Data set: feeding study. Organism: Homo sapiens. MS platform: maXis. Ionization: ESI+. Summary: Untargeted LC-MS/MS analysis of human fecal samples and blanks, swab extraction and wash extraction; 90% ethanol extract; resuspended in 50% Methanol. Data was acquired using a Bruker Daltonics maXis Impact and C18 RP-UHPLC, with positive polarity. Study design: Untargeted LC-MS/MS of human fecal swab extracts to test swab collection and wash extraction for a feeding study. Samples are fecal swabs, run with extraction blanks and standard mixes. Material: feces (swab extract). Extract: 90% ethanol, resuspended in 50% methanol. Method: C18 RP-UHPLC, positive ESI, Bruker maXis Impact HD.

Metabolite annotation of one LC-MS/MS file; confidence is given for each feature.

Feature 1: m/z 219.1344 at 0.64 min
strong (50-100%) at m/z 86.096 [C5H12N+ (C4H7NO4 lost)].
medium (10-50%) at m/z 72.082 [C4H10N+ (C5H9NO4 lost)],84.081 [C5H10N+ (C4H9NO4 lost)],87.100,132.101 [C6H14NO2+ (C3H5NO2 lost)].
weak (0-10%) at m/z 91.054 [C7H7+ (C2H12N2O4 lost)],110.076,112.110,120.080 [C8H10N+ (CH9NO4 lost)],123.081,128.107 [C7H14NO+ (C2H5NO3 lost)],130.065,173.131,217.106.
C9H19N2O4+; most likely C9H18N2O4 as [M+H]+. No structure assigned. Likely class: Carboxylic acids and derivatives. Estimated probability 0.95.
Structure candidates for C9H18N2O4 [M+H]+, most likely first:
  0.30 Serylleucine, CC(C)CC(NC(=O)C(N)CO)C(=O)O
  0.06 Ser-Ile, CCC(C)C(NC(=O)C(N)CO)C(=O)O
  0.64 something else

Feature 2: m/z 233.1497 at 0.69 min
strong (50-100%) at m/z 74.060 [C3H8NO+ (C7H13NO3 lost)],86.096 [C5H12N+ (C5H9NO4 lost)].
medium (10-50%) at m/z 84.081 [C5H10N+ (C5H11NO4 lost)],130.084,132.101 [C6H14NO2+ (C4H7NO2 lost)],187.144 [C9H19N2O2+ (CH2O2 lost)].
weak (0-10%) at m/z 69.069 [C5H9+ (C5H12N2O4 lost)],75.066,110.071,120.079 [C8H10N+ (C2H11NO4 lost)],122.101,126.091 [C7H12NO+ (C3H9NO3 lost)],142.123 [C8H16NO+ (C2H5NO3 lost)],169.139.
C10H21N2O4+; most likely C10H20N2O4 as [M+H]+. No structure assigned. Likely class: Carboxylic acids and derivatives. Estimated probability 0.97.
Structure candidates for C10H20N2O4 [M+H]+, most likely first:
  0.18 Thr-Ile, CCC(C)C(NC(=O)C(N)C(C)O)C(=O)O
  0.06 Threonylleucine, CC(C)CC(NC(=O)C(N)C(C)O)C(=O)O
  0.76 something else

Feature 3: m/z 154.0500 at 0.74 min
strong (50-100%) at m/z 154.050 [C7H8NO3+ precursor].
medium (10-50%) at m/z 108.044 [C6H6NO+ (CH2O2 lost)],110.059 [C6H8NO+ (CO2 lost)],126.055 [C6H8NO2+ (CO lost)].
weak (0-10%) at m/z 72.938,78.031,80.048 [C5H6N+ (C2H2O3 lost)],84.081,91.055,94.030 [C5H4NO+ (C2H4O2 lost)],95.014 [C5H3O2+ (C2H5NO lost)],97.066,109.052,140.033 [C6H6NO3+ (CH2 lost)].
C7H8NO3+; most likely C7H7NO3 as [M+H]+. No structure assigned. Likely class: Pyridines and derivatives. Estimated probability 0.98.
Structure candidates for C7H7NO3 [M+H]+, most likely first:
  0.18 1-Methyl-6-oxo-1,6-dihydropyridine-3-carboxylic acid, Cn1cc(C(=O)O)ccc1=O
  0.82 something else

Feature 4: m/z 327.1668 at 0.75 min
strong (50-100%) at m/z 116.070 [C5H10NO2+],184.108 [C8H14N3O2+ (C6H9NO3 lost)],195.113 [C10H15N2O2+ (C4H8N2O3 lost)],256.129 [C11H18N3O4+ (C3H5NO lost)],309.156 [C14H21N4O4+ (H2O lost)],327.166 [C14H23N4O5+ precursor].
medium (10-50%) at m/z 70.065 [C4H8N+],138.102 [C7H12N3+ (C7H11NO5 lost)],139.086 [C7H11N2O+ (C7H12N2O4 lost)],167.118 [C9H15N2O+ (C5H8N2O4 lost)],196.097 [C10H14NO3+ (C4H9N3O2 lost)],230.114 [C9H16N3O4+ (C5H7NO lost)],238.119 [C11H16N3O3+ (C3H7NO2 lost)],239.104 [C11H15N2O4+ (C3H8N2O lost)].
C14H23N4O5+; most likely C14H22N4O5 as [M+H]+. No structure assigned. Estimated probability 0.91.
Structure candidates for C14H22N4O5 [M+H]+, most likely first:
  0.05 Pro-Asn-Pro, NC(=O)CC(NC(=O)C1CCCN1)C(=O)N1CCCC1C(=O)O
  0.05 Asn-Pro-Pro, NC(=O)CC(N)C(=O)N1CCCC1C(=O)N1CCCC1C(=O)O
  0.90 something else

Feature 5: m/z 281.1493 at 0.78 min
strong (50-100%) at m/z 136.076 [C8H10NO+ (C6H11NO3 lost)].
medium (10-50%) at m/z 91.054 [C7H7+ (C7H14N2O4 lost)],119.050 [C8H7O+ (C6H14N2O3 lost)].
weak (0-10%) at m/z 72.081,84.081,116.071 [C5H10NO2+ (C9H11NO2 lost)],120.051,123.080,129.102,137.078,147.045,165.101 [C9H13N2O+ (C5H8O3 lost)],203.083,249.094.
C14H21N2O4+; most likely C14H20N2O4 as [M+H]+. No structure assigned. Likely class: Carboxylic acids and derivatives. Estimated probability 0.95.
Structure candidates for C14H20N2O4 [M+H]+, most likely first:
  0.11 CCCC(N)C(=O)NC(Cc1ccc(O)cc1)C(=O)O
  0.05 Tyrosyl-Valine, CC(C)C(NC(=O)C(N)Cc1ccc(O)cc1)C(=O)O
  0.03 CCC(CN)C(=O)NC(Cc1ccc(O)cc1)C(=O)O
  0.81 something else

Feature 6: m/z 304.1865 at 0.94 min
strong (50-100%) at m/z 159.113 [C7H15N2O2+ (C6H11NO3 lost)].
medium (10-50%) at m/z 72.080 [C4H10N+],84.081 [C5H10N+],86.096 [C5H12N+],87.054 [C3H7N2O+],114.092 [C6H12NO+ (C7H14N2O4 lost)].
weak (0-10%) at m/z 102.093 [C5H12NO+],110.069,118.086 [C5H12NO2+ (C8H14N2O3 lost)],123.117 [C9H15+ (C4H11N3O5 lost)],129.103 [C6H13N2O+ (C7H13NO4 lost)],132.102 [C6H14NO2+ (C7H12N2O3 lost)],156.101 [C8H14NO2+ (C5H12N2O3 lost)],187.110.
C13H26N3O5+; most likely C13H25N3O5 as [M+H]+. No structure assigned. Estimated probability 0.93.
Structure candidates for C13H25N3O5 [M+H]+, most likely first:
  0.49 Ser-Val-Val, CC(C)C(NC(=O)C(NC(=O)C(N)CO)C(C)C)C(=O)O
  0.05 Val-Ser-Val, CC(C)C(N)C(=O)NC(CO)C(=O)NC(C(=O)O)C(C)C
  0.46 something else

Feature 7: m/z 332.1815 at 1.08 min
strong (50-100%) at m/z 187.109 [C8H15N2O3+ (C6H11NO3 lost)].
medium (10-50%) at m/z 86.096 [C5H12N+],102.055 [C4H8NO2+],127.085 [C6H11N2O+],130.065 [C9H8N+],130.086 [C6H12NO2+],132.103 [C6H14NO2+],142.086 [C7H12NO2+ (C7H14N2O4 lost)],155.080 [C7H11N2O2+ (C7H15NO4 lost)],158.061 [C10H8NO+ (C4H18N2O5 lost)],159.092 [C10H11N2+ (C4H15NO6 lost)],173.092 [C7H13N2O3+ (C7H13NO3 lost)],175.088 [C10H11N2O+ (C4H15NO5 lost)],221.091 [C11H13N2O3+ (C3H13NO3 lost)].
C14H26N3O6+; most likely C14H25N3O6 as [M+H]+. No structure assigned. Estimated probability 0.94.

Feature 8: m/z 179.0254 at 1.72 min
strong (50-100%) at m/z 115.054 [C9H7+ (CHClO lost)],144.057.
medium (10-50%) at m/z 116.061,143.073,145.060.
weak (0-10%) at m/z 117.067,123.079,125.014,126.046,143.050,151.031 [C9H8Cl+ (CO lost)],171.054,179.024 [C10H8ClO+ precursor].
C10H8ClO+; most likely C10H7ClO as [M+H]+. No structure assigned. Likely class: Naphthalenes. Estimated probability 0.90.
Structure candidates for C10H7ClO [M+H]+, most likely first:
  0.07 4-chloronaphthalen-1-ol, Oc1ccc(Cl)c2ccccc12
  0.04 2-Chloro-6-naphthol, Oc1ccc2cc(Cl)ccc2c1
  0.89 something else

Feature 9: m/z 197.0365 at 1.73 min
strong (50-100%) at m/z 115.054 [C9H7+ (CH3ClO2 lost)],116.062.
medium (10-50%) at m/z 117.065,125.015 [C7H6Cl+ (C3H4O2 lost)],143.071,144.057,151.031 [C9H8Cl+ (CH2O2 lost)],153.029.
weak (0-10%) at m/z 118.065,119.073,127.012,137.016 [C8H6Cl+ (C2H4O2 lost)],145.061,152.033.
C10H10ClO2+; most likely C10H9ClO2 as [M+H]+. No structure assigned. Estimated probability 0.98.

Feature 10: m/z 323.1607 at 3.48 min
strong (50-100%) at m/z 124.076 [C7H10NO+ (C9H13NO4 lost)].
medium (10-50%) at m/z 96.081 [C6H10N+],136.076 [C8H10NO+ (C8H13NO4 lost)],164.071 [C9H10NO2+ (C7H13NO3 lost)].
weak (0-10%) at m/z 106.066 [C7H8N+],120.081 [C8H10N+],125.079,137.058,138.091,165.057,182.084,246.115 [C14H16NO3+ (C2H7NO2 lost)],260.130 [C15H18NO3+ (CH5NO2 lost)],288.124.
Composition C16H23N2O5+; not identified further. Estimated probability 0.98.

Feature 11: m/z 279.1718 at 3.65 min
strong (50-100%) at m/z 120.081 [C8H10N+ (C7H13NO3 lost)].
medium (10-50%) at m/z 86.097 [C5H12N+ (C10H11NO3 lost)],103.055 [C8H7+ (C7H16N2O3 lost)].
weak (0-10%) at m/z 93.070,110.071,121.085,123.081,166.087 [C9H12NO2+ (C6H11NO lost)].
H-Ile-Phe, CCC(C)C(N)C(=O)NC(Cc1ccccc1)C(=O)O or a close isomer (C15H22N2O3, [M+H]+). Likely class: Carboxylic acids and derivatives. Estimated probability 0.95.
Structure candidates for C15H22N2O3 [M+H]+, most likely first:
  0.13 H-Phe-Leu-OH, CC(C)CC(NC(=O)C(N)Cc1ccccc1)C(=O)O
  0.04 H-Ile-Phe, CCC(C)C(N)C(=O)NC(Cc1ccccc1)C(=O)O
  0.04 Phenylalanylisoleucine, CCC(C)C(NC(=O)C(N)Cc1ccccc1)C(=O)O
  0.79 something else

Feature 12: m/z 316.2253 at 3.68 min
strong (50-100%) at m/z 86.097 [C5H12N+],157.135 [C8H17N2O+ (C7H13NO3 lost)].
medium (10-50%) at m/z 84.080 [C5H10N+],87.100,120.081 [C8H10N+ (C7H20N2O4 lost)],149.062,185.130 [C9H17N2O2+ (C6H13NO2 lost)].
weak (0-10%) at m/z 105.034 [C7H5O+],123.079,130.086 [C6H12NO2+ (C9H18N2O2 lost)],132.103 [C6H14NO2+ (C9H16N2O2 lost)],158.139,225.102,245.187 [C12H25N2O3+ (C3H5NO lost)].
C15H30N3O4+; most likely C15H29N3O4 as [M+H]+. No structure assigned. Estimated probability 0.94.
Structure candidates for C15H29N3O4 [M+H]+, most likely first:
  0.08 Ala-Ile-Ile, CCC(C)C(NC(=O)C(NC(=O)C(C)N)C(C)CC)C(=O)O
  0.06 Ala-Ile-Leu, CCC(C)C(NC(=O)C(C)N)C(=O)NC(CC(C)C)C(=O)O
  0.05 Ala-Leu-Ile, CCC(C)C(NC(=O)C(CC(C)C)NC(=O)C(C)N)C(=O)O
  0.03 Ala-Leu-Leu, CC(C)CC(NC(=O)C(CC(C)C)NC(=O)C(C)N)C(=O)O
  0.78 something else

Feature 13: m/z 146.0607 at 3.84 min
strong (50-100%) at m/z 91.055 [C7H7+ (C2HNO lost)],117.059,118.065 [C8H8N+ (CO lost)].
weak (0-10%) at m/z 90.045,92.058,99.003,119.067.
Composition C9H8NO+; not identified further. Likely class: Indoles and derivatives. Estimated probability 0.91.

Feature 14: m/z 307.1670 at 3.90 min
strong (50-100%) at m/z 136.076 [C8H10NO+ (C8H13NO3 lost)],164.072 [C9H10NO2+ (C7H13NO2 lost)].
medium (10-50%) at m/z 138.092 [C8H12NO+ (C8H11NO3 lost)].
weak (0-10%) at m/z 122.061,123.068,124.076 [C7H10NO+ (C9H13NO3 lost)],126.092,137.079,139.095,152.071 [C8H10NO2+ (C8H13NO2 lost)],165.075,174.068,182.083.
Composition C16H23N2O4+; not identified further. Estimated probability 0.99.

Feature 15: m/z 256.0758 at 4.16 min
strong (50-100%) at m/z 196.054 [C10H11ClNO+ (C2H4O2 lost)].
medium (10-50%) at m/z 144.058 [C7H11ClN+ (C5H4O3 lost)],151.032 [C9H8Cl+ (C3H7NO3 lost)],198.052.
weak (0-10%) at m/z 115.055,116.063,125.016 [C7H6Cl+ (C5H9NO3 lost)],127.013,153.030,154.043,179.028 [C10H8ClO+ (C2H7NO2 lost)],197.058.
C12H15ClNO3+; most likely C12H14ClNO3 as [M+H]+. No structure assigned. Estimated probability 1.00.
Structure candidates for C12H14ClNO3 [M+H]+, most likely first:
  0.38 4-acetamido-3-(4-chlorophenyl)butanoic acid, CC(=O)NCC(CC(=O)O)c1ccc(Cl)cc1
  0.62 something else

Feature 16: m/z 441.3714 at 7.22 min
strong (50-100%) at m/z 95.085 [C7H11+],109.101 [C8H13+],121.101 [C9H13+],133.100 [C10H13+],135.117 [C10H15+],147.116 [C11H15+],149.132 [C11H17+],161.132 [C12H17+],163.148 [C12H19+],175.148 [C13H19+],189.163 [C14H21+],203.179 [C15H23+],215.179 [C16H23+],229.194 [C17H25+].
Composition C30H49O2+; not identified further. Likely class: Prenol lipids. Estimated probability 1.00.

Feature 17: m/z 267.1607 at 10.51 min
strong (50-100%) at m/z 123.081.
medium (10-50%) at m/z 105.071 [C8H9+ (C7H14O4 lost)],107.085 [C8H11+ (C7H12O4 lost)],109.065 [C7H9O+ (C8H14O3 lost)],109.101 [C8H13+ (C7H10O4 lost)],121.101 [C9H13+ (C6H10O4 lost)],135.117 [C10H15+ (C5H8O4 lost)],137.098 [C9H13O+ (C6H10O3 lost)],139.075 [C8H11O2+ (C7H12O2 lost)],145.105,149.095 [C10H13O+ (C5H10O3 lost)],151.074 [C9H11O2+ (C6H12O2 lost)],161.132 [C12H17+ (C3H6O4 lost)],163.112 [C11H15O+ (C4H8O3 lost)].
Composition C15H23O4+; not identified further. Estimated probability 0.99.
